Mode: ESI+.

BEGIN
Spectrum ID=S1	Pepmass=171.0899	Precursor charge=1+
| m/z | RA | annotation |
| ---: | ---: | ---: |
| 103.0522 | 22 | C8H7+ (loss of C3H4N2) |
| 104.0490 | 9 | C7H6N+ (loss of C4H5N) |
| 116.0499 | 7 |  |
| 130.0639 | 6 | C9H8N+ (loss of C2H3N) |
| 131.0648 | 3 |  |
| 143.0740 | 3 |  |
| 144.0795 | 13 | C10H10N+ (loss of HCN) |
| 156.0659 | 4 | C10H8N2+• |
| 169.0745 | 4 |  |
| 171.0895 | 100 | precursor |
END
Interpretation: Likely formula C11H10N2 ([M+H]+, ion C11H11N2+). Observed at 7.1 min.
Possible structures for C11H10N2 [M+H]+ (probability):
2-methyl-5-phenylpyrazine, Cc1cnc(-c2ccccc2)cn1: 8%
2-methyl-6-phenylpyrazine, Cc1cncc(-c2ccccc2)n1: 7%
something else: 85%

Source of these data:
Species: Staphylococcus aureus
Instrument: maXis
Preparation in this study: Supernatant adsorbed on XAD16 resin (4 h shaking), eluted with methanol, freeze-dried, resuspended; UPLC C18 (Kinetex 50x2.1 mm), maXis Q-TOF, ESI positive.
Treatment: monoculture
Setting: anaerobic culture
Method: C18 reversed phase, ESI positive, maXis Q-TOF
Material: culture supernatant XAD16 extract
Medium: BHI liquid medium
Strain: JE2
Data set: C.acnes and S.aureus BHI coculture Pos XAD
